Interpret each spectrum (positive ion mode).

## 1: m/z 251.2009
++ (4 to 15%): 133.1013 [C10H13+],135.1172 [C10H15+],145.1013,233.1911 [C16H25O+ (loss of H2O)]
+++ (15 to 50%): 81.0701 [C6H9+],93.0700 [C7H9+],95.0856 [C7H11+],97.0647 [C6H9O+],107.0857 [C8H11+],109.1014 [C8H13+],121.1015,175.1481 [C13H19+ (loss of C3H8O2)],215.1797 [C16H23+ (loss of 2 H2O)]
++++ (over 50%): 251.2011 [C16H27O2+ (precursor)]
Call: The ion is C16H27O2+. Retention time: 9.8 min.

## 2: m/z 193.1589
++ (4 to 15%): 81.0701 [C6H9+],121.1011,123.0806 [C8H11O+ (loss of C5H10)],147.1173 [C11H15+ (loss of C2H6O)]
+++ (15 to 50%): 93.0701 [C7H9+],95.0858 [C7H11+ (loss of C6H10O)],105.0701 [C8H9+ (loss of C5H12O)],107.0857 [C8H11+ (loss of C5H10O)],109.1013 [C8H13+ (loss of C5H8O)],119.0856 [C9H11+ (loss of C4H10O)],133.1012 [C10H13+ (loss of C3H8O)],149.1320 [C11H17+ (loss of C2H4O)]
++++ (over 50%): 175.1484 [C13H19+ (loss of H2O)],193.1588 [C13H21O+ (precursor)]
Call: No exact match. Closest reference: 12-Hydroxy lauric acid, O=C(O)CCCCCCCCCCCO ([M+H-2H2O]+ 181.1587), shifted by +12.0000 (+C). Ion formula C13H21O+. Retention time: 9.2 min.

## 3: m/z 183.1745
++ (4 to 15%): 71.0496 [C4H7O+],72.0812
+++ (15 to 50%): 55.0548 [C4H7+],67.0547 [C5H7+],69.0703 [C5H9+],81.0701 [C6H9+],113.9638,118.9675,123.1170 [C9H15+ (loss of C3H8O)],141.9835,165.1639 [C12H21+ (loss of H2O)]
++++ (over 50%): 83.0858 [C6H11+],95.0856 [C7H11+ (loss of C5H12O)],109.1013 [C8H13+ (loss of C4H10O)]
Call: Likely formula C12H22O ([M+H]+, ion C12H23O+). Retention time: 9.6 min.

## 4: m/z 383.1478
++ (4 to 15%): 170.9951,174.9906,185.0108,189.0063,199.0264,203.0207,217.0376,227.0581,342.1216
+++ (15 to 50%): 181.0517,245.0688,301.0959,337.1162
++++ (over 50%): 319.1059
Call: Unassigned. Retention time: 9.2 min.

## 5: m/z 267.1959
++ (4 to 15%): 71.0495 [C4H7O+],81.0702 [C6H9+],91.0541 [C7H7+],93.0699 [C7H9+],95.0857 [C7H11+],107.0856 [C8H11+],119.0858 [C9H11+],121.1015,135.1167 [C10H15+],147.1167 [C11H15+],225.1854 [C14H25O2+ (loss of C2H2O)],249.1851 [C16H25O2+ (loss of H2O)]
+++ (15 to 50%): 239.2008 [C15H27O2+ (loss of CO)]
++++ (over 50%): 267.1957 [C16H27O3+ (precursor)]
Call: The ion is C16H27O3+. Retention time: 9.4 min.

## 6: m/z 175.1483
+ (up to 4%): 79.0546 [C6H7+ (loss of C7H12)],134.0670
++ (4 to 15%): 67.0547 [C5H7+],81.0702 [C6H9+ (loss of C7H10)],91.0541 [C7H7+ (loss of C6H12)],93.0700 [C7H9+ (loss of C6H10)],95.0858 [C7H11+ (loss of C6H8)],105.0702 [C8H9+ (loss of C5H10)],107.0857 [C8H11+ (loss of C5H8)],147.1169 [C11H15+ (loss of C2H4)],157.1017
+++ (15 to 50%): 119.0857 [C9H11+ (loss of C4H8)],133.1013 [C10H13+ (loss of C3H6)]
++++ (over 50%): 175.1483 [C13H19+ (precursor)]
Call: The ion is C13H19+. Retention time: 9.6 min.

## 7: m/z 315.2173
++ (4 to 15%): 67.0547 [C5H7+],97.1014 [C7H13+],107.0859 [C8H11+],233.1908 [C16H25O+ (loss of CH6O4)],297.2057 [C17H29O4+ (loss of H2O)]
+++ (15 to 50%): 81.0701 [C6H9+],95.0857 [C7H11+],109.1015 [C8H13+],153.0911 [C9H13O2+],167.0859 [C13H11+],215.1800 [C16H23+],251.2013 [C16H27O2+ (loss of CH2O2 + H2O)],261.1855 [C17H25O2+ (loss of 3 H2O)]
++++ (over 50%): 279.1959 [C17H27O3+ (loss of 2 H2O)]
Call: Likely formula C17H30O5 ([M+H]+, ion C17H31O5+). Retention time: 9.2 min.
Chance of each structure for C17H30O5 [M+H]+: 9-oxoheptadecanedioic acid, O=C(O)CCCCCCCC(=O)CCCCCCCC(=O)O, p=20% | O=C(O)CCCCCCCCC(=O)CCCCCCC(=O)O (in silico), p=4% | other, p=76%

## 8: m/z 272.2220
++ (4 to 15%): 69.0703 [C5H9+],81.0701 [C6H9+],83.0857 [C6H11+],95.0856 [C7H11+],109.1010 [C8H13+],121.1011,135.1171 [C10H15+],152.1436 [C10H18N+],177.1643 [C13H21+ (loss of C2H9NO3)],191.1799 [C14H23+ (loss of CH7NO3)],195.1750 [C13H23O+ (loss of C2H7NO2)],208.2063 [C14H26N+ (loss of CH2O2 + H2O)],236.2012 [C15H26NO+ (loss of 2 H2O)]
++++ (over 50%): 254.2115 [C15H28NO2+ (loss of H2O)]
Call: Likely formula C15H29NO3 ([M+H]+, ion C15H30NO3+). Retention time: 9.5 min.
Chance of each structure for C15H29NO3 [M+H]+: 15-amino-15-oxopentadecanoic acid, NC(=O)CCCCCCCCCCCCCC(=O)O (in silico), p=16% | other, p=84%

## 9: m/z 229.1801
++ (4 to 15%): 55.0548 [C4H7+],93.0700 [C7H9+]
+++ (15 to 50%): 67.0546 [C5H7+],69.0703 [C5H9+],97.1013 [C7H13+],123.1169 [C9H15+],135.1169 [C10H15+ (loss of C3H10O3)],165.1639 [C12H21+ (loss of CH2O2 + H2O)],175.1483 [C13H19+ (loss of 3 H2O)]
++++ (over 50%): 81.0701 [C6H9+],83.0857 [C6H11+],95.0856 [C7H11+],109.1013 [C8H13+],229.1801 [C13H25O3+ (precursor)]
Call: Likely formula C13H24O3 ([M+H]+, ion C13H25O3+). Class: Fatty Acyls. Retention time: 9.5 min.
Chance of each structure for C13H24O3 [M+H]+: 12-keto tridecanoic acid, CC(=O)CCCCCCCCCCC(=O)O, p=15% | other, p=85%

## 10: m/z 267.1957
++ (4 to 15%): 85.0650 [C5H9O+],93.0700 [C7H9+],107.0857 [C8H11+],121.1013,133.1013 [C10H13+],147.1167 [C11H15+],249.1855 [C16H25O2+ (loss of H2O)]
+++ (15 to 50%): 57.0340 [C3H5O+],81.0701 [C6H9+],95.0856 [C7H11+],109.1012 [C8H13+],203.1796 [C15H23+ (loss of CH2O2 + H2O)]
++++ (over 50%): 239.2008 [C15H27O2+ (loss of CO)],267.1957 [C16H27O3+ (precursor)]
Call: The ion is C16H27O3+. Retention time: 9.8 min.

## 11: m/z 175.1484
+ (up to 4%): 69.0702 [C5H9+],78.9961,107.0860 [C8H11+ (loss of C5H8)],108.0168
++ (4 to 15%): 79.0545 [C6H7+ (loss of C7H12)],81.0704 [C6H9+ (loss of C7H10)],91.0544 [C7H7+ (loss of C6H12)],93.0701 [C7H9+ (loss of C6H10)],95.0855 [C7H11+ (loss of C6H8)],105.0700 [C8H9+ (loss of C5H10)]
+++ (15 to 50%): 119.0858 [C9H11+ (loss of C4H8)],133.1013 [C10H13+ (loss of C3H6)],147.1172 [C11H15+ (loss of C2H4)]
++++ (over 50%): 175.1485 [C13H19+ (precursor)]
Call: The ion is C13H19+. Retention time: 9.2 min.

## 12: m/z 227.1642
+++ (15 to 50%): 55.0549 [C4H7+],57.0704 [C4H9+],67.0548 [C5H7+],97.0648 [C6H9O+],97.1014 [C7H13+],173.1331 [C13H17+ (loss of 3 H2O)]
++++ (over 50%): 69.0704 [C5H9+],81.0701 [C6H9+],83.0858 [C6H11+],93.0700 [C7H9+],95.0855 [C7H11+],107.0856 [C8H11+],121.1014,163.1485 [C12H19+ (loss of CH2O2 + H2O)]
Call: The ion is C13H23O3+. Retention time: 9.2 min.

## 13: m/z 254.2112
+++ (15 to 50%): 57.0704 [C4H9+],69.0703 [C5H9+],71.0859 [C5H11+],81.0701 [C6H9+],83.0857 [C6H11+],95.0856 [C7H11+],97.1013 [C7H13+],107.0857 [C8H11+],121.1013,135.1169 [C10H15+],213.1851 [C13H25O2+ (loss of C2H3N)],254.2116 [C15H28NO2+ (precursor)]
++++ (over 50%): 177.1639 [C13H21+ (loss of C2H7NO2)],195.1745 [C13H23O+ (loss of C2H5NO)]
Call: The ion is C15H28NO2+. Possibly an in-source product of scan 8. Retention time: 9.5 min.

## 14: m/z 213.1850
+++ (15 to 50%): 71.0859 [C5H11+],93.0700 [C7H9+],107.0855 [C8H11+]
++++ (over 50%): 55.0548 [C4H7+],57.0705 [C4H9+],69.0703 [C5H9+],81.0702 [C6H9+],83.0858 [C6H11+],95.0857 [C7H11+],97.1013 [C7H13+],121.1012,135.1169 [C10H15+ (loss of C3H10O2)],152.0597,177.1640 [C13H21+ (loss of 2 H2O)]
Call: The ion is C13H25O2+. Retention time: 9.3 min.
Chance of each structure: 13-Hydroxytridecanoic acid, O=C(O)CCCCCCCCCCCCO as [M+H-H2O]+, p=4% | delta-Tridecalactone, CCCCCCCCC1CCCC(=O)O1 as [M+H]+, p=4% | 8-hydroxytridecanoic acid, CCCCCC(O)CCCCCCC(=O)O as [M+H-H2O]+, p=3% | other, p=89%

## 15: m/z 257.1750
++ (4 to 15%): 81.0701 [C6H9+],93.0699 [C7H9+],133.1013 [C10H13+],185.1328 [C14H17+ (loss of H8O4)],203.1434 [C14H19O+ (loss of 3 H2O)]
+++ (15 to 50%): 95.0857 [C7H11+],109.1014 [C8H13+],119.0857 [C9H11+],137.0963 [C9H13O+],193.1589 [C13H21O+ (loss of CH2O2 + H2O)],221.1540 [C14H21O2+ (loss of 2 H2O)],239.1644 [C14H23O3+ (loss of H2O)]
++++ (over 50%): 175.1483 [C13H19+ (loss of CH6O4)],257.1750 [C14H25O4+ (precursor)]
Call: The ion is C14H25O4+. Class: Fatty Acyls. Retention time: 9.2 min.

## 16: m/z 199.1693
+++ (15 to 50%): 55.0548 [C4H7+],57.0705 [C4H9+],81.0701 [C6H9+],95.0857 [C7H11+],121.1014,181.1590 [C12H21O+ (loss of H2O)]
++++ (over 50%): 69.0703 [C5H9+],83.0858 [C6H11+],97.1013 [C7H13+],106.9920,107.0856 [C8H11+ (loss of C4H12O2)],125.0027,158.0030,163.1484 [C12H19+ (loss of 2 H2O)]
Call: The ion is C12H23O2+. Retention time: 9.7 min.

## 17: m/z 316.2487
++ (4 to 15%): 93.0702 [C7H9+],121.1018,123.1187,168.0895,217.1590 [C15H21O+ (loss of C2H13NO3)],253.2169 [C16H29O2+ (loss of CH5NO2)],294.0505
+++ (15 to 50%): 167.0860,253.1800 [C15H25O3+ (loss of C2H9NO)],271.1907 [C15H27O4+ (loss of C2H7N)]
++++ (over 50%): 74.0968 [C4H12N+],235.1702 [C15H23O2+ (loss of C2H11NO2)]
Call: Ion formula probably C17H34NO4+. Retention time: 9.4 min.

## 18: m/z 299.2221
++ (4 to 15%): 109.1012 [C8H13+],133.1014 [C10H13+]
+++ (15 to 50%): 67.0547 [C5H7+],81.0700 [C6H9+],93.0700 [C7H9+],95.0856 [C7H11+],107.0855 [C8H11+],121.1014,135.1166 [C10H15+],147.1170 [C11H15+],213.1640 [C16H21+ (loss of CH10O4)],263.2007 [C17H27O2+ (loss of 2 H2O)],281.2117 [C17H29O3+ (loss of H2O)]
++++ (over 50%): 249.1852 [C16H25O2+ (loss of CH6O2)]
Call: The ion is C17H31O4+. Retention time: 10.0 min.

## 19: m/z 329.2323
+++ (15 to 50%): 67.0547 [C5H7+],97.1014 [C7H13+],123.1168 [C9H15+],137.1325 [C10H17+],151.1120 [C10H15O+],165.1277 [C11H17O+],229.1956 [C17H25+],247.2057 [C17H27O+ (loss of CH6O4)],275.2014 [C18H27O2+ (loss of 3 H2O)],293.2106 [C18H29O3+ (loss of 2 H2O)]
++++ (over 50%): 81.0701 [C6H9+],95.0857 [C7H11+],109.1014 [C8H13+],265.2165 [C17H29O2+ (loss of CH2O2 + H2O)]
Call: Level 3: related to the [M+H]+ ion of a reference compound, O=C(O)CCCCCCCCCCC(=O)CCCCC(=O)O, with +CH2 (+14.0157 Da). Ion C18H33O5+, neutral C18H32O5. Reads as one more CH2 (methylated form or homolog). Treat the relationship as a lead only. Retention time: 10.0 min.

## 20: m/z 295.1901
+++ (15 to 50%): 81.0701 [C6H9+],95.0858 [C7H11+],111.0442 [C6H7O2+],121.1014,131.0860 [C10H11+],133.1013 [C10H13+],135.1168 [C10H15+],145.1012 [C11H13+],213.1644,259.1691 [C17H23O2+ (loss of 2 H2O)],277.2159,295.1893 [C17H27O4+ (precursor)]
++++ (over 50%): 249.1850 [C16H25O2+ (loss of CH2O2)],277.1802 [C17H25O3+ (loss of H2O)]
Call: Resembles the [M+H-2H2O]+ spectrum of FA 18:2;O3 (m/z 293.2111); the precursor differs by +O -CH2. That gives C17H27O4+. The link is tentative. Retention time: 9.4 min.

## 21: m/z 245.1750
+++ (15 to 50%): 69.0703 [C5H9+],81.0701 [C6H9+],83.0857 [C6H11+],95.0856 [C7H11+],97.0649 [C6H9O+],97.1013 [C7H13+],107.0856 [C8H11+],111.0805 [C7H11O+],121.1013,173.1327 [C13H17+ (loss of H8O4)],227.1643 [C13H23O3+ (loss of H2O)]
++++ (over 50%): 163.1483 [C12H19+ (loss of CH6O4)],181.1588 [C12H21O+ (loss of CH2O2 + H2O)],245.1750 [C13H25O4+ (precursor)]
Call: Brassylic acid, C13H24O4, [M+H]+, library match (level 2). SMILES O=C(O)CCCCCCCCCCCC(=O)O Lipid shorthand: FA 13:1;O2. Chain isomers are possible. Retention time: 9.2 min.

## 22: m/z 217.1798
+++ (15 to 50%): 55.0548 [C4H7+],69.0703 [C5H9+],81.0702 [C6H9+],93.0698 [C7H9+],95.0856 [C7H11+],97.0650 [C6H9O+],97.1012 [C7H13+],107.0855 [C8H11+],121.1014,125.0957,135.1172 [C10H15+ (loss of C2H10O3)],181.1591 [C12H21O+ (loss of 2 H2O)]
++++ (over 50%): 83.0857 [C6H11+],163.1484 [C12H19+ (loss of 3 H2O)]
Call: Likely formula C12H24O3 ([M+H]+, ion C12H25O3+). Class: Fatty Acyls. Retention time: 9.7 min.

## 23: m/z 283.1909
++ (4 to 15%): 67.0546 [C5H7+],135.1169 [C10H15+]
+++ (15 to 50%): 81.0701 [C6H9+],83.0493 [C5H7O+],85.0286 [C4H5O2+],95.0856 [C7H11+],107.0856 [C8H11+],109.1013 [C8H13+],121.1012,209.1902 [C14H25O+ (loss of C2H2O3)],237.1852 [C15H25O2+ (loss of CH2O2)],283.1908 [C16H27O4+ (precursor)]
++++ (over 50%): 111.0442 [C6H7O2+],265.1801 [C16H25O3+ (loss of H2O)]
Call: The ion is C16H27O4+. Retention time: 9.5 min.

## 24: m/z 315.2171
++ (4 to 15%): 81.0702 [C6H9+],97.0649 [C6H9O+],109.1011 [C8H13+],113.0598 [C6H9O2+],121.1014,125.0597 [C7H9O2+],225.1638 [C17H21+ (loss of H10O5)],269.2116 [C16H29O3+ (loss of CH2O2)]
+++ (15 to 50%): 95.0857 [C7H11+],209.1902 [C14H25O+],251.2005 [C16H27O2+ (loss of CH2O2 + H2O)],261.1851 [C17H25O2+ (loss of 3 H2O)]
++++ (over 50%): 279.1958 [C17H27O3+ (loss of 2 H2O)],297.2063 [C17H29O4+ (loss of H2O)]
Call: The ion is C17H31O5+. Retention time: 9.8 min.

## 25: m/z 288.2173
++ (4 to 15%): 93.0700 [C7H9+],95.0856 [C7H11+],97.1013 [C7H13+],109.1014 [C8H13+],119.0855 [C9H11+],121.1013,133.1011 [C10H13+],199.1485,207.1742 [C14H23O+ (loss of CH7NO3)],217.1587 [C15H21O+ (loss of H9NO3)]
+++ (15 to 50%): 189.1638 [C14H21+ (loss of CH9NO4)],235.1693 [C15H23O2+ (loss of 2 H2O + NH3)],253.1801 [C15H25O3+ (loss of H2O + NH3)]
++++ (over 50%): 271.1907 [C15H27O4+ (loss of NH3)]
Call: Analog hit: Isolactarorufin | CC1(C)CC2C(C1)C(C)(O)C13CC1(COC3=O)C2O | [M+NH4]+ | delta +4.0313 | +H4. So [M+NH4]+ of C15H26O4. The scaffold is a hypothesis. Retention time: 9.9 min.

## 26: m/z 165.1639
+ (up to 4%): 55.0549,69.0704,83.0860
++ (4 to 15%): 101.0251
+++ (15 to 50%): 67.0547 [C5H7+ (loss of C7H14)],123.1170 [C9H15+ (loss of C3H6)],165.1641 [C12H21+ (precursor)]
++++ (over 50%): 81.0701 [C6H9+ (loss of C6H12)],95.0856 [C7H11+ (loss of C5H10)],109.1013 [C8H13+ (loss of C4H8)]
Call: The ion is C12H21+. Retention time: 9.6 min.

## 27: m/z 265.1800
++ (4 to 15%): 85.0285 [C4H5O2+],93.0700 [C7H9+],107.0857 [C8H11+],125.0597 [C7H9O2+],209.1899 [C14H25O+ (loss of C2O2)]
+++ (15 to 50%): 67.0547 [C5H7+],81.0701 [C6H9+],83.0494 [C5H7O+],95.0856 [C7H11+],109.1013 [C8H13+],121.1016,135.1171 [C10H15+]
++++ (over 50%): 111.0441 [C6H7O2+],265.1797 [C16H25O3+ (precursor)]
Call: The ion is C16H25O3+. May be an in-source fragment of scan 23. Retention time: 9.5 min.

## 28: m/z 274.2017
++ (4 to 15%): 81.0703 [C6H9+],95.0859 [C7H11+],109.1017 [C8H13+],119.0859 [C9H11+],133.1018 [C10H13+],137.0967 [C9H13O+],185.1334 [C14H17+ (loss of H11NO4)],193.1590 [C13H21O+ (loss of CH7NO3)],203.1443 [C14H19O+ (loss of H9NO3)],209.9525,221.1538 [C14H21O2+ (loss of 2 H2O + NH3)]
+++ (15 to 50%): 175.1483 [C13H19+ (loss of CH9NO4)],239.1642 [C14H23O3+ (loss of H2O + NH3)]
++++ (over 50%): 257.1750 [C14H25O4+ (loss of NH3)]
Call: Likely formula C14H24O4 ([M+NH4]+, ion C14H28NO4+). Class: Fatty Acyls. Retention time: 9.2 min.

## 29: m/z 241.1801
++ (4 to 15%): 93.0701 [C7H9+],95.0858 [C7H11+],107.0856 [C8H11+],177.1641 [C13H21+ (loss of CH2O2 + H2O)],223.1692 [C14H23O2+ (loss of H2O)]
+++ (15 to 50%): 57.0704 [C4H9+],67.0547 [C5H7+],71.0859 [C5H11+],81.0702 [C6H9+],121.1015,123.1169 [C9H15+],141.1275 [C9H17O+]
++++ (over 50%): 181.1589 [C12H21O+ (loss of C2H4O2)],241.1801 [C14H25O3+ (precursor)]
Call: The ion is C14H25O3+. Retention time: 9.6 min.
Chance of each structure for C14H26O4 [M+H-H2O]+: CCCCCCCCC(=O)CCC(O)CC(=O)O (in silico), p=9% | 6-hydroxy-4-oxotetradecanoic acid, CCCCCCCCC(O)CC(=O)CCC(=O)O, p=4% | other, p=87%

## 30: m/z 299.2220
+++ (15 to 50%): 67.0547 [C5H7+],81.0701 [C6H9+],93.0699 [C7H9+],107.0860 [C8H11+],109.1013 [C8H13+],123.1170 [C9H15+],139.1120 [C9H15O+],203.1273 [C10H19O4+ (loss of C7H12)],221.1901 [C15H25O+ (loss of C2H6O3)],263.2007 [C17H27O2+ (loss of 2 H2O)]
++++ (over 50%): 95.0856 [C7H11+],121.1013,135.1170 [C10H15+],217.1952 [C16H25+ (loss of CH6O4)]
Call: Likely formula C17H30O4 ([M+H]+, ion C17H31O4+). Retention time: 9.6 min.

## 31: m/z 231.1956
+++ (15 to 50%): 55.0548 [C4H7+],57.0704 [C4H9+],81.0701 [C6H9+],97.0651 [C6H9O+],107.0856 [C8H11+],125.0964 [C8H13O+],135.1169 [C10H15+ (loss of C3H12O3)],195.1744 [C13H23O+ (loss of 2 H2O)]
++++ (over 50%): 69.0702 [C5H9+],83.0857 [C6H11+],95.0857 [C7H11+],97.1013 [C7H13+],121.1012,177.1640 [C13H21+ (loss of 3 H2O)]
Call: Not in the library, but it fragments like 12-Hydroxy lauric acid (O=C(O)CCCCCCCCCCCO) offset by +14.0157 = +CH2. Formula C13H26O3, [M+H]+. Likely change: one more CH2 (methylated form or homolog). Treat the relationship as a lead only. Retention time: 9.5 min.

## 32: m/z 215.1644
+ (up to 4%): 69.0703 [C5H9+],127.1120 [C8H15O+ (loss of C4H8O2)],179.1432 [C12H19O+ (loss of 2 H2O)]
++ (4 to 15%): 57.0704,67.0547 [C5H7+],71.0496,81.0702 [C6H9+],83.0858,99.0441,109.1013 [C8H13+],161.1323 [C12H17+ (loss of 3 H2O)]
+++ (15 to 50%): 95.0856 [C7H11+],197.1538 [C12H21O2+ (loss of H2O)]
++++ (over 50%): 169.1588 [C11H21O+ (loss of CH2O2)]
Call: Level 3: related to the [M+H-H2O]+ ion of Sebacic acid, O=C(O)CCCCCCCCC(=O)O, with +C2H6 (+30.0470 Da). Ion formula C12H23O3+. Treat the relationship as a lead only. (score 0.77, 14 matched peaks). Retention time: 9.8 min.

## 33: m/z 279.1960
+++ (15 to 50%): 67.0547 [C5H7+],81.0702 [C6H9+],93.0700 [C7H9+],109.1012 [C8H13+],119.0858 [C9H11+],121.1013,133.1012 [C10H13+],139.0755 [C8H11O2+],153.0910 [C9H13O2+],213.9232,214.9236,261.1846 [C17H25O2+ (loss of H2O)]
++++ (over 50%): 95.0857 [C7H11+],279.1956 [C17H27O3+ (precursor)]
Call: The ion is C17H27O3+. Retention time: 9.3 min.

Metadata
Acquired on: Q Exactive
Run type: blank
Method: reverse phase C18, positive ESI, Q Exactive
Dataset: Burger ingredients common human diet
